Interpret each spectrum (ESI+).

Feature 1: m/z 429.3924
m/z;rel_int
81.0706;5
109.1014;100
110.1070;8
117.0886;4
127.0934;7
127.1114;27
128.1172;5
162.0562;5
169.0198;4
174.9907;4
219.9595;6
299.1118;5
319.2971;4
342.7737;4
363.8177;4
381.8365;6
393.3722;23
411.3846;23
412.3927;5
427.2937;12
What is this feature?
C26H53O4+; most likely C26H52O4 as [M+H]+. No structure assigned. Class: Fatty Acyls. Confidence 0.91. Retention time: 11.3 min.
Assigned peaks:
- 81.0706 = C6H9+
- 109.1014 = C8H13+
- 127.1114 = C8H15O+
- 393.3722 = C26H49O2+ (2 H2O lost)
- 411.3846 = C26H51O3+ (H2O lost)

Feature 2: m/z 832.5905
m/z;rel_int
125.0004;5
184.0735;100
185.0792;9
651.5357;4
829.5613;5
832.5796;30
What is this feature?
Fragments are those of a phosphatidylcholine. Mass fits PC 40:7, C48H82NO8P, as [M+H]+. Retention time: 11.4 min.
Assigned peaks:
- 125.0004 = C2H6O4P+
- 184.0735 = C5H15NO4P+
- 832.5796 = C48H83NO8P+ (precursor)

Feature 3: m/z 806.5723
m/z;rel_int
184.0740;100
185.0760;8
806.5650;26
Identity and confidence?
C46H81NO8P+; most likely C46H80NO8P as [M+H]+. No structure assigned. Class: Glycerophospholipids. Confidence 0.92. Retention time: 11.4 min.
Assigned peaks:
- 184.0740 = C5H15NO4P+
- 806.5650 = C46H81NO8P+ (precursor)

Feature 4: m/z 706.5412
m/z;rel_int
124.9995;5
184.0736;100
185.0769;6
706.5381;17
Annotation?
phosphatidylcholine; PC 30:0; C38H76NO8P; [M+H]+. Retention time: 11.4 min.
Assigned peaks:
- 124.9995 = C2H6O4P+
- 184.0736 = C5H15NO4P+
- 706.5381 = C38H77NO8P+ (precursor)

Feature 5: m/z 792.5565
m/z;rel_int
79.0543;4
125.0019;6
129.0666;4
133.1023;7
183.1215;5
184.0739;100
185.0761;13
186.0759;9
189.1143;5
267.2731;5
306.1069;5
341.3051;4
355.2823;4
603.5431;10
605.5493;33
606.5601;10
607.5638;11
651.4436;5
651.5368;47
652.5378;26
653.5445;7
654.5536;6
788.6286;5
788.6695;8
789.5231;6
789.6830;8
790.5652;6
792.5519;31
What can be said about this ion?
Composition C45H79NO8P+; not identified further. Class: Glycerophospholipids. Confidence 0.97. Retention time: 11.5 min.
Assigned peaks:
- 79.0543 = C6H7+
- 133.1023 = C10H13+
- 184.0739 = C5H15NO4P+
- 341.3051 = C21H41O3+
- 355.2823 = C21H39O4+
- 605.5493 = C39H73O4+
- 607.5638 = C39H75O4+
- 651.5368 = C43H71O4+
- 792.5519 = C45H79NO8P+ (precursor)

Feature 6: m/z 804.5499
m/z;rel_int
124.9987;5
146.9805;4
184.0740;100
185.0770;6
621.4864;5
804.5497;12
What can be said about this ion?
[M+H]+ of PC 38:7, C46H78NO8P. Confidence 0.94. Retention time: 11.8 min.
Assigned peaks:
- 184.0740 = C5H15NO4P+
- 804.5497 = C46H79NO8P+ (precursor)

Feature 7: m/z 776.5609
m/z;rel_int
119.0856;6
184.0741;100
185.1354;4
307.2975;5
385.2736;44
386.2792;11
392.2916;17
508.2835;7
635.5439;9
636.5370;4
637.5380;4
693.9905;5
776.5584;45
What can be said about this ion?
Composition C45H79NO7P+; not identified further. Class: Glycerophospholipids. Confidence 1.00. Retention time: 11.9 min.
Assigned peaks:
- 119.0856 = C9H11+
- 184.0741 = C5H15NO4P+
- 392.2916 = C20H43NO4P+
- 508.2835 = C27H43NO6P+
- 635.5439 = C43H71O3+
- 776.5584 = C45H79NO7P+ (precursor)

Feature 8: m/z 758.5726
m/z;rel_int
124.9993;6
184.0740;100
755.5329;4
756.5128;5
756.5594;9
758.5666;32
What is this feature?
Lipid: PC 34:2 (C42H80NO8P, [M+H]+). Retention time: 11.9 min.
Assigned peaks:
- 124.9993 = C2H6O4P+
- 184.0740 = C5H15NO4P+
- 758.5666 = C42H81NO8P+ (precursor)

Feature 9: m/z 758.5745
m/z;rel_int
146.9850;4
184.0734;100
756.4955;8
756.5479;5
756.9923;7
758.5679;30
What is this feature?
[M+H]+ of PC 34:2, C42H80NO8P. Confidence 0.93. Retention time: 12.0 min.
Assigned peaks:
- 146.9850 = C4H4O4P+
- 184.0734 = C5H15NO4P+
- 758.5679 = C42H81NO8P+ (precursor)

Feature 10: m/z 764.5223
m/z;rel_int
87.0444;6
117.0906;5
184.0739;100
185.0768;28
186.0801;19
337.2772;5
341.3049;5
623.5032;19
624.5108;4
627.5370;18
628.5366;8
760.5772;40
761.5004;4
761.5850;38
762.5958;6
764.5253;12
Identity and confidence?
Composition C43H75NO8P+; not identified further. Class: Glycerophospholipids. Confidence 0.99. Retention time: 12.3 min.
Assigned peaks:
- 87.0444 = C4H7O2+
- 117.0906 = C6H13O2+
- 184.0739 = C5H15NO4P+
- 341.3049 = C21H41O3+
- 623.5032 = C41H67O4+
- 624.5108 = C37H71NO4P+
- 627.5370 = C41H71O4+
- 764.5253 = C43H75NO8P+ (precursor)

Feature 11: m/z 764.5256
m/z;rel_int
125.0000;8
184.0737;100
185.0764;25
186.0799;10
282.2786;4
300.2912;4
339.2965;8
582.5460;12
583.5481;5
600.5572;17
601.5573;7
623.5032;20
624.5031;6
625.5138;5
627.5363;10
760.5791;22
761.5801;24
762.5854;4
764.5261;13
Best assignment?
Composition C43H75NO8P+; not identified further. Class: Glycerophospholipids. Confidence 0.99. Retention time: 12.4 min.
Assigned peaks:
- 125.0000 = C2H6O4P+
- 184.0737 = C5H15NO4P+
- 282.2786 = C18H36NO+
- 300.2912 = C18H38NO2+
- 601.5573 = C40H73O3+
- 623.5032 = C41H67O4+
- 627.5363 = C41H71O4+
- 764.5261 = C43H75NO8P+ (precursor)

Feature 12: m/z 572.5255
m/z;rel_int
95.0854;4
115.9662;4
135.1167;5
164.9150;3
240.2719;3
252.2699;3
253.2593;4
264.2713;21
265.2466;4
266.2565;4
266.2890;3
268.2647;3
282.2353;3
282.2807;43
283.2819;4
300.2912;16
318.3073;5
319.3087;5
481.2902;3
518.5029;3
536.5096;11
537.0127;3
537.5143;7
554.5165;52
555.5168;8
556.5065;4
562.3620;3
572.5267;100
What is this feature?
C34H70NO5+; most likely C34H69NO5 as [M+H]+. No structure assigned. Confidence 0.93. Retention time: 12.6 min.
Assigned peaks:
- 95.0854 = C7H11+
- 135.1167 = C10H15+
- 252.2699 = C17H34N+
- 268.2647 = C17H34NO+
- 282.2807 = C18H36NO+
- 300.2912 = C18H38NO2+
- 554.5165 = C34H68NO4+ (H2O lost)
- 572.5267 = C34H70NO5+ (precursor)

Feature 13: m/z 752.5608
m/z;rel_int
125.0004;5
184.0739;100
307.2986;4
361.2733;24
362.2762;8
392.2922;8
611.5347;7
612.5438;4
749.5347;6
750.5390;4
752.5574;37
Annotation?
Composition C43H79NO7P+; not identified further. Class: Glycerophospholipids. Confidence 0.95. Retention time: 12.7 min.
Assigned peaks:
- 125.0004 = C2H6O4P+
- 184.0739 = C5H15NO4P+
- 307.2986 = C21H39O+
- 361.2733 = C23H37O3+
- 392.2922 = C20H43NO4P+
- 752.5574 = C43H79NO7P+ (precursor)

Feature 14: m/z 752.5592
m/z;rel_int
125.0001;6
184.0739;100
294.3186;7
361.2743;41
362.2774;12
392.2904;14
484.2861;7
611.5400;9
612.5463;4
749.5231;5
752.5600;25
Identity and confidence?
Composition C43H79NO7P+; not identified further. Class: Glycerophospholipids. Confidence 0.95. Retention time: 12.7 min.
Assigned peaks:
- 125.0001 = C2H6O4P+
- 184.0739 = C5H15NO4P+
- 361.2743 = C23H37O3+
- 392.2904 = C20H43NO4P+
- 611.5400 = C41H71O3+

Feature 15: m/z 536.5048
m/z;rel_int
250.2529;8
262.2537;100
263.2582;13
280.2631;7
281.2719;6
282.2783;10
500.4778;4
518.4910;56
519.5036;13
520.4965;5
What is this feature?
C34H66NO3+; most likely C34H65NO3 as [M+H]+. No structure assigned. Confidence 0.97. Retention time: 12.9 min.
Assigned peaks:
- 250.2529 = C17H32N+
- 262.2537 = C18H32N+
- 280.2631 = C18H34NO+
- 282.2783 = C18H36NO+
- 518.4910 = C34H64NO2+ (H2O lost)

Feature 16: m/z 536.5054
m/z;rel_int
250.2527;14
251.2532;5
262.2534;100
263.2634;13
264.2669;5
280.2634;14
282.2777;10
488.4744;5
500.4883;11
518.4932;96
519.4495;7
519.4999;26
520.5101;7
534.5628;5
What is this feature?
C34H66NO3+; most likely C34H65NO3 as [M+H]+. No structure assigned. Class: Sphingolipids. Confidence 0.97. Retention time: 12.9 min.
Assigned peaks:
- 250.2527 = C17H32N+
- 262.2534 = C18H32N+
- 280.2634 = C18H34NO+
- 282.2777 = C18H36NO+
- 518.4932 = C34H64NO2+ (H2O lost)

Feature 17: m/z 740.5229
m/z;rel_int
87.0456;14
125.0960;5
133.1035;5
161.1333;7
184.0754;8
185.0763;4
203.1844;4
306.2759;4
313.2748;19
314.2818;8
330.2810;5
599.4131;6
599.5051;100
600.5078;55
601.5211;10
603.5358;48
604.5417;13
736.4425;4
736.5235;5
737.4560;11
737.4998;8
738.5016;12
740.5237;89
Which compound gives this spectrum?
Composition C41H75NO8P+; not identified further. Class: Glycerophospholipids. Confidence 0.99. Retention time: 13.2 min.
Assigned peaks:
- 125.0960 = C8H13O+
- 161.1333 = C12H17+
- 184.0754 = C12H10NO+
- 313.2748 = C19H37O3+
- 330.2810 = C22H36NO+
- 599.5051 = C39H67O4+
- 600.5078 = C39H68O4+•
- 601.5211 = C39H69O4+
- 603.5358 = C39H71O4+
- 740.5237 = C41H75NO8P+ (precursor)

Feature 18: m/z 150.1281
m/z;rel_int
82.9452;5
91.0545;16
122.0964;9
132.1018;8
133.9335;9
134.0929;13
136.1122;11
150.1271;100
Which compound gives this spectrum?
Composition C10H16N+; not identified further. Confidence 0.95. Retention time: 13.5 min.
Assigned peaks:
- 91.0545 = C7H7+ (C3H9N lost)
- 122.0964 = C8H12N+ (C2H4 lost)
- 136.1122 = C9H14N+ (CH2 lost)
- 150.1271 = C10H16N+ (precursor)

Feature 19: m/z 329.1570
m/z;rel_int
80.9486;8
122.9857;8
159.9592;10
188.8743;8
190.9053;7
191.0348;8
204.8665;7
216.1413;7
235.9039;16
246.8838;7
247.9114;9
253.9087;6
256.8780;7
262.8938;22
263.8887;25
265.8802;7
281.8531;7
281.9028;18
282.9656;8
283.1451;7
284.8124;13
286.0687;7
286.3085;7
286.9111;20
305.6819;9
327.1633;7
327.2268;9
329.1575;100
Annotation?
No confident match or formula. Retention time: 13.6 min.

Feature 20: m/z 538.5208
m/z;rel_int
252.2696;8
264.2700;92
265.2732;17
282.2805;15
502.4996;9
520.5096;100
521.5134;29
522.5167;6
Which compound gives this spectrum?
ceramide; Cer 18:1;O2/16:0; C34H67NO3; [M+H]+. Retention time: 13.6 min.
Assigned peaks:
- 252.2696 = C17H34N+
- 264.2700 = C18H34N+
- 282.2805 = C18H36NO+
- 502.4996 = C34H64NO+ (2 H2O lost)
- 520.5096 = C34H66NO2+ (H2O lost)

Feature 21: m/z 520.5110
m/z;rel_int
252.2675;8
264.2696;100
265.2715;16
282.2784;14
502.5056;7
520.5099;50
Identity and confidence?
Composition C34H66NO2+; not identified further. Confidence 1.00. Retention time: 13.6 min.
Assigned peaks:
- 252.2675 = C17H34N+
- 264.2696 = C18H34N+
- 282.2784 = C18H36NO+
- 520.5099 = C34H66NO2+ (precursor)

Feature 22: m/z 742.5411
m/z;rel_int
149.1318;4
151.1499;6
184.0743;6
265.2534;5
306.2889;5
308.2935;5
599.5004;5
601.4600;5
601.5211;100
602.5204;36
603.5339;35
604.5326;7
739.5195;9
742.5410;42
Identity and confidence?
Composition C41H77NO8P+; not identified further. Class: Glycerophospholipids. Confidence 1.00. Retention time: 14.7 min.
Assigned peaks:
- 149.1318 = C11H17+
- 184.0743 = C5H15NO4P+
- 265.2534 = C18H33O+
- 308.2935 = C20H38NO+
- 599.5004 = C39H67O4+
- 601.4600 = C34H66O6P+
- 601.5211 = C39H69O4+
- 603.5339 = C39H71O4+
- 604.5326 = C38H70NO4+
- 742.5410 = C41H77NO8P+ (precursor)

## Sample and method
Organism: Mus musculus
MS platform: maXis
Treatment: poly I:C, Streptococcus
Material: small intestine
Dataset: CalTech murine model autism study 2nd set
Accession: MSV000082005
